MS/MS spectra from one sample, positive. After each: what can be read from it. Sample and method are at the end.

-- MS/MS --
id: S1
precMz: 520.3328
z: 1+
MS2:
(61.9077,5)
(87.0441,11) [C4H7O2+]
(89.0597,100) [C4H9O2+ (*CCOCCO)]
(121.0650,8) [C8H9O+]
(133.0857,61) [C6H13O3+ (*CCOCCOCCO)]
(149.0371,5)
(177.1118,12) [C8H17O4+ (*CCOCCOCCOCCO)]
(177.2113,5)
(219.8286,5)
(308.8894,6)
(343.1378,6)
(434.3946,6)
Result: [M+NH4]+ of C22H46O12: undecaethylene glycol, OCCOCCOCCOCCOCCOCCOCCOCCOCCOCCOCCO. Likely class: Organooxygen compounds. Estimated probability 0.93. Eluted at 0.8 min.
Structure candidates for C22H46O12 [M+NH4]+, most likely first: undecaethylene glycol, OCCOCCOCCOCCOCCOCCOCCOCCOCCOCCOCCO (93%) | other (7%)

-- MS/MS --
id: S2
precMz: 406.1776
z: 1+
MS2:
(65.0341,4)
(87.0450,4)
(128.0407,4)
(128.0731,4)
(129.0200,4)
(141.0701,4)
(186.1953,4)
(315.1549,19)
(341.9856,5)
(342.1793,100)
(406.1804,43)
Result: Unknown. Eluted at 0.9 min.

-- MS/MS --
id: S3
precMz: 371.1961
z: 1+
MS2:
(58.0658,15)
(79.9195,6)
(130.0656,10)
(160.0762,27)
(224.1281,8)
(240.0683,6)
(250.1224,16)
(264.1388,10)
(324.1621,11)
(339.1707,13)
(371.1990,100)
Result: Unassigned. Eluted at 1.2 min.

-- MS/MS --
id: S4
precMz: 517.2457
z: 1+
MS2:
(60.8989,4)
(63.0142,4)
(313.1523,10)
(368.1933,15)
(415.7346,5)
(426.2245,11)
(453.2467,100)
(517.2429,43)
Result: Unassigned. Eluted at 1.1 min.

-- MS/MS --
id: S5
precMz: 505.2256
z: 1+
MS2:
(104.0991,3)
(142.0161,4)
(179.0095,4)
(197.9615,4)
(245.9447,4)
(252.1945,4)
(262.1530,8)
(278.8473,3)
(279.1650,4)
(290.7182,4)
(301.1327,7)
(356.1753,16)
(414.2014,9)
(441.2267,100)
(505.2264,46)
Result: No annotation. Eluted at 1.2 min.

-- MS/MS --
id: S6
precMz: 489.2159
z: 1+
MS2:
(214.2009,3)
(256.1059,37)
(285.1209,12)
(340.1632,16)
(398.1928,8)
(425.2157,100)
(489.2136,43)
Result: No confident match or formula. Eluted at 0.6 min.

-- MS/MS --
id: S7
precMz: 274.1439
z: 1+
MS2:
(55.9073,2)
(58.0656,18) [C3H8N+]
(133.0886,8)
(171.0811,3)
(184.0136,3)
(189.0904,6) [C12H13O2+]
(197.0968,8) [C14H13O+]
(198.0683,5)
(199.0753,63) [C13H11O2+]
(209.0966,4) [C15H13O+]
(213.0906,13)
(217.0854,20) [C13H13O3+]
(225.0904,21) [C15H13O2+]
(227.8264,3)
(231.1013,8)
(256.1328,26) [C16H18NO2+]
(274.1440,100) [C16H20NO3+ (precursor)]
Result: Tentative: O-Desmethyl Galanthamine (C16H19NO3, [M+H]+), CN1CCC23C=CC(O)CC2Oc2c(O)ccc(c23)C1, or a close isomer. Belongs to Alkaloids and derivatives > Amaryllidaceae alkaloids. Eluted at 0.6 min.

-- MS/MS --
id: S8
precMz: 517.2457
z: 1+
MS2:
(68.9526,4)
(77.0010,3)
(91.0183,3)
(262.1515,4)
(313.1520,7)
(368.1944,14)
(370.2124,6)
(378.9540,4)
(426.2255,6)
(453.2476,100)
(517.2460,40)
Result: No confident match or formula. Eluted at 1.3 min.

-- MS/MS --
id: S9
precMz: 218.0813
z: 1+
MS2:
(177.0786,1)
(190.0862,2) [C11H12NO2+]
(200.1071,2)
(203.0575,36) [C11H9NO3+•]
(218.0815,100) [C12H12NO3+ (precursor)]
Result: C12H12NO3+; most likely C12H11NO3 as [M+H]+. No structure assigned. Estimated probability 0.74. Eluted at 0.7 min.

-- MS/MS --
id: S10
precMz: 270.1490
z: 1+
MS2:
(60.0448,2)
(130.0640,3)
(162.0545,3) [C9H8NO2+]
(171.0086,2)
(178.0780,3)
(179.0853,61) [C14H11+]
(181.1004,5) [C14H13+]
(183.1166,6) [C14H15+]
(195.0794,3)
(196.0882,7) [C14H12O+•]
(207.0806,26) [C15H11O+]
(209.0965,16) [C15H13O+]
(211.0755,3) [C14H11O2+]
(211.1114,19) [C15H15O+]
(220.1120,17) [C16H14N+]
(224.0832,6)
(236.0309,3)
(237.1147,6)
(239.1065,65) [C16H15O2+]
(251.3107,3)
(252.1380,7) [C17H18NO+]
(270.1487,100) [C17H20NO2+ (precursor)]
Result: C17H20NO2+; most likely C17H19NO2 as [M+H]+. No structure assigned. Estimated probability 0.78. Eluted at 0.7 min.

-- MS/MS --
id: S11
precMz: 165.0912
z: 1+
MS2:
(79.0544,5) [C6H7+]
(84.9598,6)
(103.0542,4) [C8H7+]
(105.0699,17) [C8H9+]
(107.0491,2)
(118.0413,3)
(120.0569,2)
(121.0647,3) [C8H9O+]
(133.0648,13) [C9H9O+]
(134.0726,9) [C9H10O+•]
(135.0441,5) [C8H7O2+]
(135.0804,6) [C9H11O+]
(150.0676,55) [C9H10O2+•]
(165.0910,100) [C10H13O2+ (precursor)]
Result: The ion is C10H13O2+. Estimated probability 1.00. Eluted at 0.5 min.
Structure candidates, most likely first: 1-(3,4-dimethoxyphenyl)ethanol, COc1ccc(C(C)O)cc1OC as [M+H-H2O]+ (26%) | 3,4-Dimethoxystyrene, C=Cc1ccc(OC)c(OC)c1 as [M+H]+ (4%) | 3,4-Dimethoxyphenethyl alcohol, COc1ccc(CCO)cc1OC as [M+H-H2O]+ (4%) | other (66%)

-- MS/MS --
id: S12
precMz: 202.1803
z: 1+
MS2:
(57.0703,2)
(62.0604,26) [C2H8NO+]
(85.0649,3) [C5H9O+]
(102.0913,55) [C5H12NO+]
(123.1167,5) [C9H15+]
(146.1174,2) [C7H16NO2+]
(202.1800,100) [C11H24NO2+ (precursor)]
Result: Level 2: 4-Hydroxy-1-(2-hydroxyethyl)-2,2,6,6-tetramethylpiperidine | C11H23NO2 | [M+H]+ | CC1(C)CC(O)CC(C)(C)N1CCO. Eluted at 0.5 min.

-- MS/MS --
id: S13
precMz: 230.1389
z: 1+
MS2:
(90.0550,10) [C3H8NO2+]
(95.0856,39) [C7H11+]
(102.0550,18) [C4H8NO2+]
(112.1122,19) [C7H14N+]
(158.1176,5) [C8H16NO2+]
(184.1332,100) [C10H18NO2+]
(230.1390,11) [C11H20NO4+ (precursor)]
Result: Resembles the [M+H]+ spectrum of 1-acetamido-4-methylcyclohexane-1-carboxylic acid (CC(=O)NC1(C(=O)O)CCC(C)CC1, m/z 200.1281); the precursor differs by +CH2O. 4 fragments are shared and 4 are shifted. Ion C11H20NO4+, neutral C11H19NO4. Treat the relationship as a lead only. Eluted at 0.6 min.

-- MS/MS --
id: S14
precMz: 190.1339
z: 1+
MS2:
(91.0542,11) [C7H7+]
(92.0494,4) [C6H6N+]
(118.0651,4) [C8H8N+]
(132.0807,3) [C9H10N+]
(146.0962,9) [C10H12N+]
(149.0597,2)
(160.0755,2)
(163.1229,8) [C10H15N2+]
(172.0754,11)
(173.1072,63) [C11H13N2+]
(175.0630,3)
(190.1342,100) [C11H16N3+ (precursor)]
Result: C11H16N3+; most likely C11H15N3 as [M+H]+. No structure assigned. Estimated probability 0.77. Eluted at 0.5 min.
Structure candidates for C11H15N3 [M+H]+, most likely first: N=CN1CCCCC1c1cccnc1 (in silico) (17%) | other (83%)

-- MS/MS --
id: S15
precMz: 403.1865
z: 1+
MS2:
(114.0913,10) [C6H12NO+]
(126.0914,10) [C7H12NO+]
(165.8963,4)
(185.1285,3)
(231.0651,38) [C13H11O4+]
(273.0737,7)
(316.0811,6) [C16H14NO6+]
(316.1177,100) [C17H18NO5+]
(322.0541,3)
(403.1862,57) [C21H27N2O6+ (precursor)]
Result: C21H27N2O6+; most likely C21H26N2O6 as [M+H]+. No structure assigned. Estimated probability 0.98. Eluted at 1.5 min.

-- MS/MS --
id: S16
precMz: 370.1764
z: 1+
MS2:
(163.1229,31) [C10H15N2+]
(165.0547,100) [C9H9O3+]
(182.0815,16) [C9H12NO3+]
(189.1024,39) [C11H13N2O+]
(370.1751,7) [C20H24N3O4+ (precursor)]
Result: C20H24N3O4+; most likely C20H23N3O4 as [M+H]+. No structure assigned. Estimated probability 0.97. Eluted at 0.9 min.

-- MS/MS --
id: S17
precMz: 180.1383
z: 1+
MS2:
(60.0812,17) [C3H10N+ protonated trimethylamine]
(121.0648,100) [C8H9O+ (*CCc1ccc(O)cc1)]
(180.1382,49) [C11H18NO+ (precursor)]
Result: C11H18NO, seen as [M]+. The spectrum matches Candicine, [N+](C)(C)(C)CCc1ccc(O)cc1 (MSI level 2). Class: Benzenoids / Benzene and substituted derivatives. Eluted at 0.6 min.

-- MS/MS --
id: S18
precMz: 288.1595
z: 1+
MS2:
(58.0657,13) [C3H8N+]
(151.0992,3)
(175.0749,3) [C11H11O2+]
(179.0854,5)
(181.1010,3) [C14H13+]
(185.0991,4)
(197.0958,5) [C14H13O+]
(198.0674,9) [C13H10O2+•]
(199.0754,8) [C13H11O2+]
(203.1060,6) [C13H15O2+]
(207.0808,3) [C15H11O+]
(209.0959,9) [C15H13O+]
(213.0909,77) [C14H13O2+]
(225.0913,20) [C15H13O2+]
(231.1016,46) [C14H15O3+]
(239.1064,4)
(255.1251,4)
(270.1492,29) [C17H20NO2+]
(288.1593,100) [C17H22NO3+ (precursor)]
Result: galanthamine, C17H21NO3, [M+H]+, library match (level 2). SMILES c12c3ccc(OC)c1OC1CC(O)C=CC21CCN(C)C3. Class: Alkaloids and derivatives / Amaryllidaceae alkaloids. Eluted at 0.5 min.

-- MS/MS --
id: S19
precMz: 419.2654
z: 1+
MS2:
(55.0546,4)
(72.0811,41)
(84.0809,3)
(112.0757,62) [C6H10NO+]
(121.0647,100) [C8H9O+]
(126.0916,4)
(138.0914,16) [C8H12NO+]
(155.1180,16) [C8H15N2O+]
(183.1130,36) [C9H15N2O2+]
(192.1389,4) [C12H18NO+]
(209.1287,39) [C11H17N2O2+]
(282.1819,15) [C14H24N3O3+]
(320.1971,67) [C17H26N3O3+]
(419.2655,53) [C22H35N4O4+ (precursor)]
Result: Level 3: C22H34N4O4 | [M+H]+ | COc1ccccc1CNC(=O)C(C)NC(=O)C1CCN(C(=O)C(N)C(C)C)CC1 or isomer. Class: Organic acids and derivatives > Carboxylic acids and derivatives. Eluted at 1.0 min.

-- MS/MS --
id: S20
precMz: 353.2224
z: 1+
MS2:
(59.0712,3)
(110.0963,5) [C7H12N+]
(166.1238,6)
(170.0968,21) [C12H12N+]
(171.9054,4)
(175.8673,3)
(293.1061,4)
(317.2002,9) [C22H25N2+]
(335.2119,83) [C22H27N2O+]
(353.2226,100) [C22H29N2O2+ (precursor)]
Result: The ion is C22H29N2O2+. Estimated probability 0.99. Eluted at 0.8 min.

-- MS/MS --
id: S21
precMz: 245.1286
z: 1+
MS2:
(70.0654,4)
(129.1384,5)
(144.0809,57) [C10H10N+]
(156.0807,17) [C11H10N+]
(168.0808,41) [C12H10N+]
(184.0756,72) [C12H10NO+]
(196.0755,13) [C13H10NO+]
(202.0858,5) [C12H12NO2+]
(207.0480,4)
(214.0869,8) [C13H12NO2+]
(216.1018,100) [C13H14NO2+]
(228.1019,51) [C14H14NO2+]
(232.1209,3)
(245.1266,18) [C14H17N2O2+ (precursor)]
Result: Formula only (level 4): ion C14H17N2O2+; adduct uncertain. Eluted at 1.0 min.

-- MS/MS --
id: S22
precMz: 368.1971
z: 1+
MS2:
(121.0647,60) [C8H9O+]
(132.0807,100) [C9H10N+]
(203.1176,11) [C12H15N2O+]
(231.1131,7) [C13H15N2O2+]
Result: The ion is C21H26N3O3+. Likely class: Carboxylic acids and derivatives. Estimated probability 1.00. Eluted at 1.4 min.

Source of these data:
Mass spectrometer: Q Exactive
Preparation in this study: Natural product library mixture, with and without UV exposure, analysed by LC-MS on a Q Exactive.
Run details: material: natural products mixture; treatment: UV light exposure
Dataset: NIH Natural products mixture exposed to UV light
